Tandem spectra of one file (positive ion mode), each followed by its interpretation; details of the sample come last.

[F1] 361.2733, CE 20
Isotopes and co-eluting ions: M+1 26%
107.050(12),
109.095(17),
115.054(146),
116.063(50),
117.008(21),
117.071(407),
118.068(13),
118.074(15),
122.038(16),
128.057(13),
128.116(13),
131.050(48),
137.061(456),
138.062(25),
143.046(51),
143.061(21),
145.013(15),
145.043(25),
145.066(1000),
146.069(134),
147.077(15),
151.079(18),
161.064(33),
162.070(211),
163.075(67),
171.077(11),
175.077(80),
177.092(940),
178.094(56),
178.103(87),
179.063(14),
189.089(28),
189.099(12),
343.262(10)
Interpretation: Composition C23H37O3+; not identified further. Class: Phenols. Confidence 0.99. RT = 1.9 min.
Annotated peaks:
m/z 177.092 C11H13O2+
m/z 145.066 C10H9O+
m/z 137.061 C8H9O2+
m/z 131.050 C9H7O+
m/z 117.071 C9H9+
m/z 115.054 C9H7+

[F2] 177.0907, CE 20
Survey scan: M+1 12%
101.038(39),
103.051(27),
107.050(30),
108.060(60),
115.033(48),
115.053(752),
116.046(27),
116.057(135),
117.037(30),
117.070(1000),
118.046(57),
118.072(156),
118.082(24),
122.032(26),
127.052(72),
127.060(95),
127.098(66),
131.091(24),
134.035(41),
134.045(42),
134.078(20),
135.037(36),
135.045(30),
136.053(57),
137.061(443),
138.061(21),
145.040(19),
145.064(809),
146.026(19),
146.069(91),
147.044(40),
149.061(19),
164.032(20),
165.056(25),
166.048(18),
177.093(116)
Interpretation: Composition C11H13O2+; not identified further. May be an in-source fragment. Confidence 1.00. RT = 1.4 min.
Annotated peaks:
m/z 145.064 C10H9O+ (CH4O lost)
m/z 137.061 C8H9O2+ (C3H4 lost)
m/z 117.070 C9H9+ (C2H4O2 lost)
m/z 115.053 C9H7+ (C2H6O2 lost)

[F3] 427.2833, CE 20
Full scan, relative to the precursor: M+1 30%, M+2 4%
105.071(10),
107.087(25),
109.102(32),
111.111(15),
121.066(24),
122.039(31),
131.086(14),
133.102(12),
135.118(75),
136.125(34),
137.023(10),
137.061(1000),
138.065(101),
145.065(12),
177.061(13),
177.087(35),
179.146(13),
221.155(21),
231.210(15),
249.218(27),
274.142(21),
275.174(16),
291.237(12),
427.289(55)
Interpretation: Composition C27H39O4+; not identified further. Confidence 0.99. RT = 1.9 min.
Annotated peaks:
m/z 427.289 precursor
m/z 137.061 C8H9O2+
m/z 135.118 C10H15+

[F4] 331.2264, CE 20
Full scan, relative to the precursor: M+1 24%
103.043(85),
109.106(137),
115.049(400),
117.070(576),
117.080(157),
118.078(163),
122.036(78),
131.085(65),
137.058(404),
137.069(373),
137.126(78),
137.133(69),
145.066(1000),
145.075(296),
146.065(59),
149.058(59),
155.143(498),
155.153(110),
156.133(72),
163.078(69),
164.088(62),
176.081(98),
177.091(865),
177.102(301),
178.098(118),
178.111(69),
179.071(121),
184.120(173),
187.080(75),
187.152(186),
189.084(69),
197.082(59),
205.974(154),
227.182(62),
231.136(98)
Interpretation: Composition C21H31O3+; not identified further. Confidence 0.95. RT = 1.5 min.
Annotated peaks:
m/z 231.136 C15H19O2+
m/z 179.071 C10H11O3+
m/z 177.091 C11H13O2+
m/z 155.143 C10H19O+
m/z 149.058 C9H9O2+
m/z 145.066 C10H9O+
m/z 137.133 C10H17+
m/z 137.058 C8H9O2+
m/z 131.085 C10H11+
m/z 117.070 C9H9+

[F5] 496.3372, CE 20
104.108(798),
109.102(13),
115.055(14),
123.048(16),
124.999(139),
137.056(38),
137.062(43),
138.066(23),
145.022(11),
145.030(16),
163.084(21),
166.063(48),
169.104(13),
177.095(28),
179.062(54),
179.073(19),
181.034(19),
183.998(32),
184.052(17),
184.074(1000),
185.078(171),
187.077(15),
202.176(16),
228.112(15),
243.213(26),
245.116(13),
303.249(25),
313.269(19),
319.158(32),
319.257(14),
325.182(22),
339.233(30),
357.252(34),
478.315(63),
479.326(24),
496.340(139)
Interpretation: Lipid: LPC 16:0 (C24H50NO7P, [M+H]+). RT = 1.9 min.
Annotated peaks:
m/z 496.340 precursor
m/z 166.063 C5H13NO3P+
m/z 124.999 C2H6O4P+
m/z 104.108 C5H14NO+

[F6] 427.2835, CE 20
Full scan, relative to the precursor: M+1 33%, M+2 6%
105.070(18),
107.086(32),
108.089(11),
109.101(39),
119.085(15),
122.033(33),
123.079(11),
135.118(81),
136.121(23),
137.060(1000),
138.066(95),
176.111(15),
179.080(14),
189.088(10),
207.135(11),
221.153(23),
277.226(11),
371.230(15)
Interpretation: Composition C27H39O4+; not identified further. Confidence 0.99. RT = 1.8 min.
Annotated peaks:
m/z 137.060 C8H9O2+
m/z 135.118 C10H15+

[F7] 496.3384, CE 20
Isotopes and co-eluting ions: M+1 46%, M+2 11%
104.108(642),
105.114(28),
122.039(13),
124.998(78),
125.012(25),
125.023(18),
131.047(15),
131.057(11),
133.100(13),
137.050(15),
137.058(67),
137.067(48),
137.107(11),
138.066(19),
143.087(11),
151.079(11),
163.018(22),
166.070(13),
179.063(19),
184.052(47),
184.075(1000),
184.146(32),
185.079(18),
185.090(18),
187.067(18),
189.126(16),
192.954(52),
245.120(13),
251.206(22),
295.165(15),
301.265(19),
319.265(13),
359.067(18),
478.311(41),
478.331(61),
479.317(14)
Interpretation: Lipid: LPC 16:0 (C24H50NO7P, [M+H]+). RT = 1.9 min.
Annotated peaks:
m/z 478.331 C24H49NO6P+ (H2O lost)
m/z 137.058 C8H9O2+
m/z 124.998 C2H6O4P+
m/z 104.108 C5H14NO+

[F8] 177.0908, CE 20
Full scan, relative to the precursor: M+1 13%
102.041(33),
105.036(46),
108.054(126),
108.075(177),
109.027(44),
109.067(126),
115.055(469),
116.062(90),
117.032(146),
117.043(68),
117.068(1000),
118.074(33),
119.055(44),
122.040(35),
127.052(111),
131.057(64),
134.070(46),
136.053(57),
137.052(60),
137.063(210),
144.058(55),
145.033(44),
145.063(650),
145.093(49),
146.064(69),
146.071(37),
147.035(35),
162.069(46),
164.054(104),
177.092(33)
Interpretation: Composition C11H13O2+; not identified further. May be an in-source fragment. Confidence 1.00. RT = 1.4 min.
Annotated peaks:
m/z 177.092 precursor
m/z 145.063 C10H9O+ (CH4O lost)
m/z 117.068 C9H9+ (C2H4O2 lost)
m/z 117.032 C8H5O+ (C3H8O lost)
m/z 115.055 C9H7+ (C2H6O2 lost)

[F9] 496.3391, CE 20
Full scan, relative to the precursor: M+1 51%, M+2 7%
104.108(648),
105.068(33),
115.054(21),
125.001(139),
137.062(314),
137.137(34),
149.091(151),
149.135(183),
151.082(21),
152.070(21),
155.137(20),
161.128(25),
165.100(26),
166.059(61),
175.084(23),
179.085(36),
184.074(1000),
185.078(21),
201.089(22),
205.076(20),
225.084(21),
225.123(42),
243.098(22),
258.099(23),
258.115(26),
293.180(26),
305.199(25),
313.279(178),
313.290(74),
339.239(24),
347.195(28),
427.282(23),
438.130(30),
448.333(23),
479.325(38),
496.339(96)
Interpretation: Lipid: LPC 16:0 (C24H50NO7P, [M+H]+). RT = 2.0 min.
Annotated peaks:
m/z 496.339 precursor
m/z 313.290 C23H37+
m/z 125.001 C2H6O4P+
m/z 104.108 C5H14NO+

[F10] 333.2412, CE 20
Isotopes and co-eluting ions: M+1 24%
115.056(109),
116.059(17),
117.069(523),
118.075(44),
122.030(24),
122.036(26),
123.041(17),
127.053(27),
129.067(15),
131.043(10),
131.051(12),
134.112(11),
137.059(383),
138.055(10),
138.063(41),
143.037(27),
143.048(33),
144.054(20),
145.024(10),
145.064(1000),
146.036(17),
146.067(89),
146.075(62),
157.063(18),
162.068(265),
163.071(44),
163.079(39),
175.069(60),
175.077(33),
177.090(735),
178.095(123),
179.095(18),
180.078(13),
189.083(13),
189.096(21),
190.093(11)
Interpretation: Composition C21H33O3+; not identified further. Class: Phenols. Confidence 1.00. RT = 1.4 min.
Annotated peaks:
m/z 177.090 C11H13O2+
m/z 145.064 C10H9O+
m/z 137.059 C8H9O2+
m/z 117.069 C9H9+

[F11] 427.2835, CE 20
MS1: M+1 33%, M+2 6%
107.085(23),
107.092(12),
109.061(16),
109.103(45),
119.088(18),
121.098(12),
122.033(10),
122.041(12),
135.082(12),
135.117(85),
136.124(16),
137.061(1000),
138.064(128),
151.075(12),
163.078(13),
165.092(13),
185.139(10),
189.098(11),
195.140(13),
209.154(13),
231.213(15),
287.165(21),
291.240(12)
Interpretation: Composition C27H39O4+; not identified further. Confidence 0.99. RT = 1.8 min.
Annotated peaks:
m/z 137.061 C8H9O2+
m/z 135.117 C10H15+

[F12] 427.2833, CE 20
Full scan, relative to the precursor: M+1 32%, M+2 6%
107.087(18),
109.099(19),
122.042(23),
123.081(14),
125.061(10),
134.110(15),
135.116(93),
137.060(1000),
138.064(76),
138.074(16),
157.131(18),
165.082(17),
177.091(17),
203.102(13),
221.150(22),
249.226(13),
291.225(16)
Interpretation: Composition C27H39O4+; not identified further. Confidence 0.99. RT = 1.8 min.
Annotated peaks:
m/z 137.060 C8H9O2+
m/z 135.116 C10H15+

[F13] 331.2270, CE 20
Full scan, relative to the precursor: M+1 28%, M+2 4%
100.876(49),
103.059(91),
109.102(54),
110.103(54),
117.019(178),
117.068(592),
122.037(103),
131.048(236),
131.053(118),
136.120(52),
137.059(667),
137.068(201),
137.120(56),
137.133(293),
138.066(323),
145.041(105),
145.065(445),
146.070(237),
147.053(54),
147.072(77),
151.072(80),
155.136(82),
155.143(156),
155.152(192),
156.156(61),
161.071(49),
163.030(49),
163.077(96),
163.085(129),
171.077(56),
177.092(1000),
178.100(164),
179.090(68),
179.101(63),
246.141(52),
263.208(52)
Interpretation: Composition C21H31O3+; not identified further. Confidence 0.96. RT = 1.6 min.
Annotated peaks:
m/z 177.092 C11H13O2+
m/z 163.077 C10H11O2+
m/z 155.143 C10H19O+
m/z 145.065 C10H9O+
m/z 137.133 C10H17+
m/z 137.059 C8H9O2+
m/z 131.048 C9H7O+
m/z 109.102 C8H13+
Chance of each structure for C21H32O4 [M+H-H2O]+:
5-hydroxy-1-(4-hydroxy-3-methoxyphenyl)tetradec-8-en-3-one, CCCCCC=CCCC(O)CC(=O)CCc1ccc(O)c(OC)c1, p=0.15
not listed, p=0.85

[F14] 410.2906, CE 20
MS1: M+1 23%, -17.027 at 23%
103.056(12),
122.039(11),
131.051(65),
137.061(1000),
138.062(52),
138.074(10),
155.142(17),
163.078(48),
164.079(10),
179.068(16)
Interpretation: Likely formula C23H36O5 ([M+NH4]+, ion C23H40NO5+). Confidence 0.91. RT = 1.6 min.
Annotated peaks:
m/z 137.061 C8H9O2+
m/z 131.051 C9H7O+

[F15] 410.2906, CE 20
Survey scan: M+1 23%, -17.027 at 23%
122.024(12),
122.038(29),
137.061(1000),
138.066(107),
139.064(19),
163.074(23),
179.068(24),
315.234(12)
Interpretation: Likely formula C23H36O5 ([M+NH4]+, ion C23H40NO5+). Confidence 0.91. RT = 1.7 min.
Annotated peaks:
m/z 137.061 C8H9O2+

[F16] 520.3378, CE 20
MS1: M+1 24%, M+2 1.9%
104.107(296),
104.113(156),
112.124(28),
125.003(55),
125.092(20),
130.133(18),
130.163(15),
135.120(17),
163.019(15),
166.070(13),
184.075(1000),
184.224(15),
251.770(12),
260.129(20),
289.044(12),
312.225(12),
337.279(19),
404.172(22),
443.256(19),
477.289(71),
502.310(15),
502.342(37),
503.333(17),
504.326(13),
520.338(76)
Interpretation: Lipid: LPC 18:2 (C26H50NO7P, [M+H]+). RT = 1.7 min.
Annotated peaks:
m/z 520.338 precursor
m/z 104.107 C5H14NO+

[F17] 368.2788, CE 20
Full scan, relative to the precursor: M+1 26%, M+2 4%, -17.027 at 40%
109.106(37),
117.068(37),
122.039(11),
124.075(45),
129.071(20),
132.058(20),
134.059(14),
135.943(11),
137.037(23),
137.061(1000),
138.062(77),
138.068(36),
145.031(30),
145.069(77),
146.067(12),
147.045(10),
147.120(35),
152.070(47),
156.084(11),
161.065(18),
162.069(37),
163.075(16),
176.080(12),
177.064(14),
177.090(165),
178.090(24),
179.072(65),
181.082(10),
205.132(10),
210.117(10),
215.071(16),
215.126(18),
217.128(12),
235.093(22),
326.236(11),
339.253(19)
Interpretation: C21H34O4, [M+NH4]+: 10-Gingerol or an isomer (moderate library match). COc1cc(CCC(=O)CC(O)CCCCCCCCC)ccc1O Branching and double-bond position are not determined by this spectrum. (Phenols). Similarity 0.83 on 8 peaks. RT = 1.4 min.
Annotated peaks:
m/z 177.090 C11H13O2+
m/z 137.061 C8H9O2+

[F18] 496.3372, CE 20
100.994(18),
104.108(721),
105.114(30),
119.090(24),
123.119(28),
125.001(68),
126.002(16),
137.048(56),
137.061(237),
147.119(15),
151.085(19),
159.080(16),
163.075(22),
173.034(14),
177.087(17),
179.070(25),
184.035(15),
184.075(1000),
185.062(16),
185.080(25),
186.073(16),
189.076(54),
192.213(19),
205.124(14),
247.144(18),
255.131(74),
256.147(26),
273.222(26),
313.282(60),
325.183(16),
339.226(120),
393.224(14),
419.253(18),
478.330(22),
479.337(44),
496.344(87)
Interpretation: [M+H]+ of LPC 16:0, C24H50NO7P (rule-based lipid annotation). RT = 1.9 min.
Annotated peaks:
m/z 496.344 precursor
m/z 137.061 C8H9O2+
m/z 125.001 C2H6O4P+
m/z 104.108 C5H14NO+

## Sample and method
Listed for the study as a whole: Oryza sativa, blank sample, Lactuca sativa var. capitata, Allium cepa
Instrument: Waters Xevo G2 Q-Tof
Run details: tissue: rhizome; organism: Zingiber officinale
Dataset: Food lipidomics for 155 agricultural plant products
